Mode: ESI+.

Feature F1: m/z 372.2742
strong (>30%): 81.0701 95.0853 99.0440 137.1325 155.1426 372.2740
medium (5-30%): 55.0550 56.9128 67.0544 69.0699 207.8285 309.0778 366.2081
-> Composition C20H38NO5+; not identified further. Retention 291 s.
Peak assignments: m/z 55.0550 C4H7+ | m/z 67.0544 C5H7+ | m/z 69.0699 C5H9+ | m/z 81.0701 C6H9+ | m/z 95.0853 C7H11+ | m/z 99.0440 C5H7O2+ | m/z 137.1325 C10H17+ | m/z 155.1426 C10H19O+ | m/z 372.2740 C20H38NO5+ precursor

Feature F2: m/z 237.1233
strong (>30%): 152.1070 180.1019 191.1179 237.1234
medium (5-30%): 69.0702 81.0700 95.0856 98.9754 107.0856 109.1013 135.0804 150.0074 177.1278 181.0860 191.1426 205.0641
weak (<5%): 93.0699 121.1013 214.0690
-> Likely formula C12H16N2O3 ([M+H]+, ion C12H17N2O3+). Likely class: Carboxylic acids and derivatives. Retention 255 s.
Peak assignments: m/z 69.0702 C5H9+ (loss of C7H8N2O3) | m/z 81.0700 C6H9+ (loss of C6H8N2O3) | m/z 93.0699 C7H9+ (loss of C5H8N2O3) | m/z 95.0856 C7H11+ (loss of C5H6N2O3) | m/z 107.0856 C8H11+ (loss of C4H6N2O3) | m/z 109.1013 C8H13+ (loss of C4H4N2O3) | m/z 121.1013 C9H13+ (loss of C3H4N2O3) | m/z 135.0804 C9H11O+ (loss of C3H6N2O2) | m/z 152.1070 C9H14NO+ (loss of C3H3NO2) | m/z 180.1019 C10H14NO2+ (loss of C2H3NO) | m/z 181.0860 C10H13O3+ (loss of C2H4N2) | m/z 191.1179 C11H15N2O+ (loss of CH2O2) | m/z 237.1234 C12H17N2O3+ precursor
Candidates for C12H16N2O3 [M+H]+, with the chance of each: CCCCc1ccc(C(=O)NCC(=O)O)nc1 (in silico) 22% | other 78%

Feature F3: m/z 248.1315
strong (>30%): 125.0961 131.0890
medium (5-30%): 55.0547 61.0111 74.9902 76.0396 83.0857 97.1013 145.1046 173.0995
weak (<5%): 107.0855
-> Composition C11H22NO3S+; not identified further. Likely class: Carboxylic acids and derivatives. Retention 258 s.
Peak assignments: m/z 55.0547 C4H7+ (loss of C7H15NO3S) | m/z 61.0111 C2H5S+ (loss of C9H17NO3) | m/z 74.9902 C2H3OS+ (loss of C9H19NO2) | m/z 76.0396 C2H6NO2+ (loss of C9H16OS) | m/z 83.0857 C6H11+ (loss of C5H11NO3S) | m/z 97.1013 C7H13+ (loss of C4H9NO3S) | m/z 107.0855 C8H11+ (loss of C3H11NO3S) | m/z 125.0961 C8H13O+ (loss of C3H9NO2S) | m/z 131.0890 C7H15S+ (loss of C4H7NO3) | m/z 145.1046 C8H17S+ (loss of C3H5NO3) | m/z 173.0995 C9H17OS+ (loss of C2H5NO2)

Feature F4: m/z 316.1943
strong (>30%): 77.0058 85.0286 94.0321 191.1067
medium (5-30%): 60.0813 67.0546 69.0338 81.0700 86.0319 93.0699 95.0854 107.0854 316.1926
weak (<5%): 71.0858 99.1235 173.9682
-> Composition C16H30NO3S+; not identified further. Retention 261 s.
Peak assignments: m/z 60.0813 C3H10N+ | m/z 67.0546 C5H7+ | m/z 69.0338 C4H5O+ | m/z 71.0858 C5H11+ | m/z 77.0058 C2H5OS+ | m/z 81.0700 C6H9+ | m/z 85.0286 C4H5O2+ | m/z 93.0699 C7H9+ | m/z 94.0321 C2H8NOS+ | m/z 95.0854 C7H11+ | m/z 107.0854 C8H11+ | m/z 316.1926 C16H30NO3S+ precursor

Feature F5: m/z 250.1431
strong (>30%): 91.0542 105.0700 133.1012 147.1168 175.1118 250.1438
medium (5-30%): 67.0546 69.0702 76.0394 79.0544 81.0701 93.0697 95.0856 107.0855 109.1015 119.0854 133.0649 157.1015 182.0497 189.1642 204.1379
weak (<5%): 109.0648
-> Composition C14H20NO3+; not identified further. Likely class: Carboxylic acids and derivatives. Retention 255 s.
Peak assignments: m/z 67.0546 C5H7+ (loss of C9H13NO3) | m/z 69.0702 C5H9+ (loss of C9H11NO3) | m/z 76.0394 C2H6NO2+ (loss of C12H14O) | m/z 79.0544 C6H7+ (loss of C8H13NO3) | m/z 81.0701 C6H9+ (loss of C8H11NO3) | m/z 91.0542 C7H7+ (loss of C7H13NO3) | m/z 93.0697 C7H9+ (loss of C7H11NO3) | m/z 95.0856 C7H11+ (loss of C7H9NO3) | m/z 105.0700 C8H9+ (loss of C6H11NO3) | m/z 107.0855 C8H11+ (loss of C6H9NO3) | m/z 109.0648 C7H9O+ (loss of C7H11NO2) | m/z 109.1015 C8H13+ (loss of C6H7NO3) | m/z 119.0854 C9H11+ (loss of C5H9NO3) | m/z 133.0649 C9H9O+ (loss of C5H11NO2) | m/z 133.1012 C10H13+ (loss of C4H7NO3) | m/z 147.1168 C11H15+ (loss of C3H5NO3) | m/z 157.1015 C12H13+ (loss of C2H7NO3) | m/z 175.1118 C12H15O+ (loss of C2H5NO2) | m/z 204.1379 C13H18NO+ (loss of CH2O2) | m/z 250.1438 C14H20NO3+ precursor

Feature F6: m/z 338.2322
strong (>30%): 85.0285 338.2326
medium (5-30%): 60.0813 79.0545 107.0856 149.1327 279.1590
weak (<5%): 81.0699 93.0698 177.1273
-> Fragments are those of a acylcarnitine. Mass fits CAR 12:3, C19H31NO4, as [M+H]+. Retention 256 s.
Peak assignments: m/z 60.0813 C3H10N+ | m/z 79.0545 C6H7+ | m/z 81.0699 C6H9+ | m/z 85.0285 C4H5O2+ | m/z 93.0698 C7H9+ | m/z 107.0856 C8H11+ | m/z 149.1327 C11H17+ (loss of C8H15NO4) | m/z 177.1273 C12H17O+ (loss of C7H15NO3) | m/z 279.1590 C16H23O4+ (loss of C3H9N) | m/z 338.2326 C19H32NO4+ precursor

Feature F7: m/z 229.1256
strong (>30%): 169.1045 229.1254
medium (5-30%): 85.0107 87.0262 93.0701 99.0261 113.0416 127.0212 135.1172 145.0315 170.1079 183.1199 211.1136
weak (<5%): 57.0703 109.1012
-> Composition C12H21O2S+; not identified further. Retention 268 s.
Peak assignments: m/z 57.0703 C4H9+ (loss of C8H12O2S) | m/z 85.0107 C4H5S+ (loss of C8H16O2) | m/z 87.0262 C4H7S+ (loss of C8H14O2) | m/z 93.0701 C7H9+ (loss of C5H12O2S) | m/z 99.0261 C5H7S+ (loss of C7H14O2) | m/z 109.1012 C8H13+ (loss of C4H8O2S) | m/z 113.0416 C6H9S+ (loss of C6H12O2) | m/z 127.0212 C6H7OS+ (loss of C6H14O) | m/z 135.1172 C10H15+ (loss of C2H6O2S) | m/z 145.0315 C6H9O2S+ (loss of C6H12) | m/z 169.1045 C10H17S+ (loss of C2H4O2) | m/z 183.1199 C11H19S+ (loss of CH2O2) | m/z 229.1254 C12H21O2S+ precursor

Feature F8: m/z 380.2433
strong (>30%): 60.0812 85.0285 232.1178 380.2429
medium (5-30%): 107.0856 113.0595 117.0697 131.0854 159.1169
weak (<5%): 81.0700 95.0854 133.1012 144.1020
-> Level 3: CAR 14:4;O | C21H33NO5 | [M+H]+. Retention 264 s.
Peak assignments: m/z 60.0812 C3H10N+ | m/z 81.0700 C6H9+ | m/z 85.0285 C4H5O2+ | m/z 95.0854 C7H11+ | m/z 107.0856 C8H11+ | m/z 113.0595 C6H9O2+ | m/z 117.0697 C9H9+ | m/z 131.0854 C10H11+ | m/z 133.1012 C10H13+ | m/z 144.1020 C7H14NO2+ | m/z 159.1169 C12H15+ | m/z 232.1178 C10H18NO5+ (loss of C11H16) | m/z 380.2429 C21H34NO5+ precursor

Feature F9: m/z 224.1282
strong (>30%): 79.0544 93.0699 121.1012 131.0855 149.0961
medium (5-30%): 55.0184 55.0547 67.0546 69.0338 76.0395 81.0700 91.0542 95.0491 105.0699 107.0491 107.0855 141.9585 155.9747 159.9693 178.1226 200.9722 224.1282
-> Composition C12H18NO3+; not identified further. Likely class: Carboxylic acids and derivatives. Retention 251 s.
Peak assignments: m/z 55.0184 C3H3O+ (loss of C9H15NO2) | m/z 55.0547 C4H7+ (loss of C8H11NO3) | m/z 67.0546 C5H7+ (loss of C7H11NO3) | m/z 69.0338 C4H5O+ (loss of C8H13NO2) | m/z 76.0395 C2H6NO2+ (loss of C10H12O) | m/z 79.0544 C6H7+ (loss of C6H11NO3) | m/z 81.0700 C6H9+ (loss of C6H9NO3) | m/z 91.0542 C7H7+ (loss of C5H11NO3) | m/z 93.0699 C7H9+ (loss of C5H9NO3) | m/z 95.0491 C6H7O+ (loss of C6H11NO2) | m/z 105.0699 C8H9+ (loss of C4H9NO3) | m/z 107.0491 C7H7O+ (loss of C5H11NO2) | m/z 107.0855 C8H11+ (loss of C4H7NO3) | m/z 121.1012 C9H13+ (loss of C3H5NO3) | m/z 131.0855 C10H11+ (loss of C2H7NO3) | m/z 149.0961 C10H13O+ (loss of C2H5NO2) | m/z 178.1226 C11H16NO+ (loss of CH2O2) | m/z 224.1282 C12H18NO3+ precursor

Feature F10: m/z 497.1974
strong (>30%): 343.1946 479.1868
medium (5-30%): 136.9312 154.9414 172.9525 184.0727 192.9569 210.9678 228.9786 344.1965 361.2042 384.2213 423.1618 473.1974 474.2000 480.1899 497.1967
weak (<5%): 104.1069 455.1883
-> Unassigned. Retention 362 s.

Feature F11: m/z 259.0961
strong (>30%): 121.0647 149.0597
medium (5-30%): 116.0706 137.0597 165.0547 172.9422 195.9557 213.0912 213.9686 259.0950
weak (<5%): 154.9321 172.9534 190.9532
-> Composition C15H15O4+; not identified further. Likely class: Stilbenes. Retention 266 s.
Peak assignments: m/z 121.0647 C8H9O+ (loss of C7H6O3) | m/z 137.0597 C8H9O2+ (loss of C7H6O2) | m/z 149.0597 C9H9O2+ (loss of C6H6O2) | m/z 165.0547 C9H9O3+ (loss of C6H6O) | m/z 213.0912 C14H13O2+ (loss of CH2O2) | m/z 259.0950 C15H15O4+ precursor

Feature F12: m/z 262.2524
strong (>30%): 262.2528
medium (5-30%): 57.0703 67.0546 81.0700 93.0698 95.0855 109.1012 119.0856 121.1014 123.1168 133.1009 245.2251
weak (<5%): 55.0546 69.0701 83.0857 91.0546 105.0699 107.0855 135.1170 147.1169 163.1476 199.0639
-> Composition C18H32N+; not identified further. Retention 354 s.
Peak assignments: m/z 55.0546 C4H7+ | m/z 57.0703 C4H9+ | m/z 67.0546 C5H7+ (loss of C13H25N) | m/z 69.0701 C5H9+ (loss of C13H23N) | m/z 81.0700 C6H9+ (loss of C12H23N) | m/z 83.0857 C6H11+ (loss of C12H21N) | m/z 91.0546 C7H7+ (loss of C11H25N) | m/z 93.0698 C7H9+ (loss of C11H23N) | m/z 95.0855 C7H11+ (loss of C11H21N) | m/z 105.0699 C8H9+ (loss of C10H23N) | m/z 107.0855 C8H11+ (loss of C10H21N) | m/z 109.1012 C8H13+ (loss of C10H19N) | m/z 119.0856 C9H11+ (loss of C9H21N) | m/z 121.1014 C9H13+ (loss of C9H19N) | m/z 123.1168 C9H15+ (loss of C9H17N) | m/z 133.1009 C10H13+ (loss of C8H19N) | m/z 135.1170 C10H15+ (loss of C8H17N) | m/z 147.1169 C11H15+ (loss of C7H17N) | m/z 163.1476 C12H19+ (loss of C6H13N) | m/z 262.2528 C18H32N+ precursor

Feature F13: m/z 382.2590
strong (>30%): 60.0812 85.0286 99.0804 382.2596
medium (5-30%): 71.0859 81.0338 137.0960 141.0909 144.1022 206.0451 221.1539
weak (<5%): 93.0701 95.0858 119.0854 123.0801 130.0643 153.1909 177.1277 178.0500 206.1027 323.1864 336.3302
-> Fragments are those of a acylcarnitine. Mass fits CAR 14:3;O, C21H35NO5, as [M+H]+. Retention 261 s.
Peak assignments: m/z 60.0812 C3H10N+ | m/z 71.0859 C5H11+ | m/z 81.0338 C5H5O+ | m/z 85.0286 C4H5O2+ | m/z 93.0701 C7H9+ | m/z 95.0858 C7H11+ | m/z 99.0804 C6H11O+ | m/z 119.0854 C9H11+ | m/z 123.0801 C8H11O+ | m/z 130.0643 C9H8N+ | m/z 137.0960 C9H13O+ | m/z 141.0909 C8H13O2+ | m/z 144.1022 C7H14NO2+ | m/z 177.1277 C12H17O+ | m/z 178.0500 C9H8NO3+ | m/z 206.1027 C8H16NO5+ (loss of C13H20) | m/z 221.1539 C14H21O2+ (loss of C7H15NO3) | m/z 323.1864 C18H27O5+ (loss of C3H9N) | m/z 382.2596 C21H36NO5+ precursor

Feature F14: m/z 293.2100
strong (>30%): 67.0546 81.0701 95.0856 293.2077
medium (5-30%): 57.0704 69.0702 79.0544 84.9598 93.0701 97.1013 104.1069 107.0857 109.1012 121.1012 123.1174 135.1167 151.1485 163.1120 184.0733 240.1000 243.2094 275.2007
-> Not annotated. Retention 383 s.

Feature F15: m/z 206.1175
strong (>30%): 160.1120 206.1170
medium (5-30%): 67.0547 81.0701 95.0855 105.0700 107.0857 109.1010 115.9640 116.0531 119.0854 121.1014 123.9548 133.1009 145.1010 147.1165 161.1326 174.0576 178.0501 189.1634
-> Composition C12H16NO2+; not identified further. Retention 268 s.
Peak assignments: m/z 67.0547 C5H7+ (loss of C7H9NO2) | m/z 81.0701 C6H9+ (loss of C6H7NO2) | m/z 95.0855 C7H11+ (loss of C5H5NO2) | m/z 105.0700 C8H9+ (loss of C4H7NO2) | m/z 107.0857 C8H11+ (loss of C4H5NO2) | m/z 109.1010 C8H13+ (loss of C4H3NO2) | m/z 119.0854 C9H11+ (loss of C3H5NO2) | m/z 121.1014 C9H13+ (loss of C3H3NO2) | m/z 133.1009 C10H13+ (loss of C2H3NO2) | m/z 145.1010 C11H13+ (loss of CH3NO2) | m/z 147.1165 C11H15+ (loss of CHNO2) | m/z 160.1120 C11H14N+ (loss of CH2O2) | m/z 206.1170 C12H16NO2+ precursor

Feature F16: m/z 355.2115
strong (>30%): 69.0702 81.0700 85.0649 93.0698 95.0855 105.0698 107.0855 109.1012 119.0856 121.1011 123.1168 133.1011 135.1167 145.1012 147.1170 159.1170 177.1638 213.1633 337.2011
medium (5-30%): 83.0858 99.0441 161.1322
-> Composition C19H31O6+; not identified further. Retention 297 s.
Peak assignments: m/z 69.0702 C5H9+ | m/z 81.0700 C6H9+ | m/z 83.0858 C6H11+ | m/z 85.0649 C5H9O+ | m/z 93.0698 C7H9+ | m/z 95.0855 C7H11+ | m/z 99.0441 C5H7O2+ | m/z 105.0698 C8H9+ | m/z 107.0855 C8H11+ | m/z 109.1012 C8H13+ | m/z 119.0856 C9H11+ | m/z 121.1011 C9H13+ | m/z 123.1168 C9H15+ | m/z 133.1011 C10H13+ | m/z 135.1167 C10H15+ | m/z 145.1012 C11H13+ | m/z 147.1170 C11H15+ | m/z 159.1170 C12H15+ (loss of C7H16O6) | m/z 161.1322 C12H17+ (loss of C7H14O6) | m/z 177.1638 C13H21+ (loss of C6H10O6) | m/z 213.1633 C16H21+ (loss of C3H10O6) | m/z 337.2011 C19H29O5+ (loss of H2O)

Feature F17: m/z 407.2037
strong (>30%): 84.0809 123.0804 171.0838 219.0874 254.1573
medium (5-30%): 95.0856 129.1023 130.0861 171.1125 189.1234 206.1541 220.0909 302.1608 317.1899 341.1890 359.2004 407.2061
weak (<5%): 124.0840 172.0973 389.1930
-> Likely formula C18H34N2O4S2 ([M+H]+, ion C18H35N2O4S2+). Likely class: Carboxylic acids and derivatives. Retention 249 s.
Peak assignments: m/z 84.0809 C5H10N+ | m/z 95.0856 C7H11+ | m/z 123.0804 C8H11O+ | m/z 129.1023 C6H13N2O+ | m/z 130.0861 C6H12NO2+ | m/z 171.0838 C9H15OS+ | m/z 171.1125 C8H15N2O2+ | m/z 172.0973 C8H14NO3+ | m/z 189.1234 C8H17N2O3+ | m/z 206.1541 C13H20NO+ | m/z 219.0874 C10H19OS2+ (loss of C8H16N2O3) | m/z 254.1573 C14H24NOS+ (loss of C4H11NO3S) | m/z 302.1608 C15H28NOS2+ (loss of C3H7NO3) | m/z 317.1899 C15H29N2O3S+ (loss of C3H6OS) | m/z 341.1890 C17H29N2O3S+ (loss of CH6OS) | m/z 359.2004 C17H31N2O4S+ (loss of CH4S) | m/z 389.1930 C18H33N2O3S2+ (loss of H2O) | m/z 407.2061 C18H35N2O4S2+ precursor
Candidates for C18H34N2O4S2 [M+H]+, with the chance of each: CSCCC(CCCCC(=O)NCCCCC(NC(C)=O)C(=O)O)SC (in silico) 12% | other 88%

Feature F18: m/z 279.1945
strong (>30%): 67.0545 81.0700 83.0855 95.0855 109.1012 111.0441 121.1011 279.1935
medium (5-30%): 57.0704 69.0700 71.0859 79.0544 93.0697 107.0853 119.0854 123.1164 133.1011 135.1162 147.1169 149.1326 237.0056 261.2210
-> Composition C17H27O3+; not identified further. Retention 321 s.
Peak assignments: m/z 57.0704 C4H9+ | m/z 67.0545 C5H7+ | m/z 69.0700 C5H9+ | m/z 71.0859 C5H11+ | m/z 79.0544 C6H7+ | m/z 81.0700 C6H9+ (loss of C11H18O3) | m/z 83.0855 C6H11+ (loss of C11H16O3) | m/z 93.0697 C7H9+ (loss of C10H18O3) | m/z 95.0855 C7H11+ (loss of C10H16O3) | m/z 107.0853 C8H11+ (loss of C9H16O3) | m/z 109.1012 C8H13+ (loss of C9H14O3) | m/z 111.0441 C6H7O2+ (loss of C11H20O) | m/z 119.0854 C9H11+ (loss of C8H16O3) | m/z 121.1011 C9H13+ (loss of C8H14O3) | m/z 123.1164 C9H15+ (loss of C8H12O3) | m/z 133.1011 C10H13+ (loss of C7H14O3) | m/z 135.1162 C10H15+ (loss of C7H12O3) | m/z 147.1169 C11H15+ (loss of C6H12O3) | m/z 149.1326 C11H17+ (loss of C6H10O3) | m/z 279.1935 C17H27O3+ precursor

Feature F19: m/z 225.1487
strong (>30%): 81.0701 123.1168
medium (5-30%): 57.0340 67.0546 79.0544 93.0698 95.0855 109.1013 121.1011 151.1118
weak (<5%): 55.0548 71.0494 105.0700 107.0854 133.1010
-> Composition C13H21O3+; not identified further. Retention 255 s.
Peak assignments: m/z 55.0548 C4H7+ (loss of C9H14O3) | m/z 57.0340 C3H5O+ (loss of C10H16O2) | m/z 67.0546 C5H7+ (loss of C8H14O3) | m/z 71.0494 C4H7O+ (loss of C9H14O2) | m/z 79.0544 C6H7+ (loss of C7H14O3) | m/z 81.0701 C6H9+ (loss of C7H12O3) | m/z 93.0698 C7H9+ (loss of C6H12O3) | m/z 95.0855 C7H11+ (loss of C6H10O3) | m/z 105.0700 C8H9+ (loss of C5H12O3) | m/z 107.0854 C8H11+ (loss of C5H10O3) | m/z 109.1013 C8H13+ (loss of C5H8O3) | m/z 121.1011 C9H13+ (loss of C4H8O3) | m/z 123.1168 C9H15+ (loss of C4H6O3) | m/z 133.1010 C10H13+ (loss of C3H8O3) | m/z 151.1118 C10H15O+ (loss of C3H6O2)

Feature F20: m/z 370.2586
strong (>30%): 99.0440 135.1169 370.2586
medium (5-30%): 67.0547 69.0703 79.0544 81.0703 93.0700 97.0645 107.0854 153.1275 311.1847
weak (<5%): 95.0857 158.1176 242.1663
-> Composition C20H36NO5+; not identified further. Retention 276 s.
Peak assignments: m/z 67.0547 C5H7+ | m/z 69.0703 C5H9+ | m/z 79.0544 C6H7+ | m/z 81.0703 C6H9+ | m/z 93.0700 C7H9+ | m/z 95.0857 C7H11+ | m/z 97.0645 C6H9O+ | m/z 99.0440 C5H7O2+ | m/z 107.0854 C8H11+ | m/z 135.1169 C10H15+ | m/z 153.1275 C10H17O+ | m/z 158.1176 C8H16NO2+ | m/z 311.1847 C17H27O5+ (loss of C3H9N) | m/z 370.2586 C20H36NO5+ precursor

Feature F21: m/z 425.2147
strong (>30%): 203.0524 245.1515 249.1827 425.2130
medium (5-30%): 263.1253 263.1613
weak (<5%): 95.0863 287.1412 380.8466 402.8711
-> Likely formula C20H34O8 ([M+Na]+, ion C20H34NaO8+). Likely class: Prenol lipids. Retention 249 s.
Peak assignments: m/z 95.0863 C7H11+ | m/z 203.0524 C6H12NaO6+ | m/z 245.1515 C14H22NaO2+ (loss of C6H12O6) | m/z 249.1827 C14H26NaO2+ (loss of C6H8O6) | m/z 263.1253 C13H20NaO4+ (loss of C7H14O4) | m/z 263.1613 C14H24NaO3+ (loss of C6H10O5) | m/z 425.2130 C20H34NaO8+ precursor
Candidates for C20H34O8 [M+Na]+, with the chance of each: CC(C)(OC1OC(CO)C(O)C(O)C1O)C1CCC2(CO)CCCC(=O)C2C1 (in silico) 20% | other 80%

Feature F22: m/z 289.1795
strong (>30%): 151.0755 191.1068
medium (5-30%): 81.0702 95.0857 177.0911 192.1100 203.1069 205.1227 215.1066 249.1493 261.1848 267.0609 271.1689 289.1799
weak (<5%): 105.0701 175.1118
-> Composition C18H25O3+; not identified further. Retention 257 s.
Peak assignments: m/z 81.0702 C6H9+ | m/z 95.0857 C7H11+ (loss of C11H14O3) | m/z 105.0701 C8H9+ (loss of C10H16O3) | m/z 151.0755 C9H11O2+ (loss of C9H14O) | m/z 175.1118 C12H15O+ (loss of C6H10O2) | m/z 177.0911 C11H13O2+ (loss of C7H12O) | m/z 191.1068 C12H15O2+ (loss of C6H10O) | m/z 203.1069 C13H15O2+ (loss of C5H10O) | m/z 205.1227 C13H17O2+ (loss of C5H8O) | m/z 215.1066 C14H15O2+ (loss of C4H10O) | m/z 249.1493 C15H21O3+ (loss of C3H4) | m/z 261.1848 C17H25O2+ (loss of CO) | m/z 271.1689 C18H23O2+ (loss of H2O) | m/z 289.1799 C18H25O3+ precursor

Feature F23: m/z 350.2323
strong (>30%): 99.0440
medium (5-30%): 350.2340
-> Composition C20H32NO4+; not identified further. Retention 265 s.
Peak assignments: m/z 99.0440 C5H7O2+ | m/z 350.2340 C20H32NO4+ precursor

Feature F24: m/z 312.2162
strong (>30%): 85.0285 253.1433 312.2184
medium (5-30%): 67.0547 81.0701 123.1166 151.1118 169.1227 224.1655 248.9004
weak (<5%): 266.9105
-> Lipid: CAR 10:2 (C17H29NO4, [M+H]+). Retention 257 s.
Peak assignments: m/z 67.0547 C5H7+ | m/z 81.0701 C6H9+ | m/z 85.0285 C4H5O2+ | m/z 123.1166 C9H15+ (loss of C8H15NO4) | m/z 151.1118 C10H15O+ (loss of C7H15NO3) | m/z 169.1227 C10H17O2+ (loss of C7H13NO2) | m/z 253.1433 C14H21O4+ (loss of C3H9N) | m/z 312.2184 C17H30NO4+ precursor

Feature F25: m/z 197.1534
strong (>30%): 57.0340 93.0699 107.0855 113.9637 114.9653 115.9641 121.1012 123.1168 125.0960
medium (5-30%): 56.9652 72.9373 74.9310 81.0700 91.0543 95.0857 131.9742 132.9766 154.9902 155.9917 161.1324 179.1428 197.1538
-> Composition C12H21O2+; not identified further. Retention 279 s.
Peak assignments: m/z 57.0340 C3H5O+ (loss of C9H16O) | m/z 81.0700 C6H9+ (loss of C6H12O2) | m/z 91.0543 C7H7+ (loss of C5H14O2) | m/z 93.0699 C7H9+ (loss of C5H12O2) | m/z 95.0857 C7H11+ (loss of C5H10O2) | m/z 107.0855 C8H11+ (loss of C4H10O2) | m/z 121.1012 C9H13+ (loss of C3H8O2) | m/z 123.1168 C9H15+ (loss of C3H6O2) | m/z 125.0960 C8H13O+ (loss of C4H8O) | m/z 161.1324 C12H17+ (loss of 2 H2O) | m/z 179.1428 C12H19O+ (loss of H2O) | m/z 197.1538 C12H21O2+ precursor

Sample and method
Organism: Mus musculus
MS platform: Q Exactive
Study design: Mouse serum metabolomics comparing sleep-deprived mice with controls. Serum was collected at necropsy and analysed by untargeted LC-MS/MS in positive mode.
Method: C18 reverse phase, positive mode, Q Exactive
Treatment: control (no sleep deprivation)
Health: healthy
Extract: methanol-water (4:1)
Material: serum
Strain: C57BL/6N
Study: ONR Primary - plasma
Tags: sleep, GNPS, plasma, metabolomics
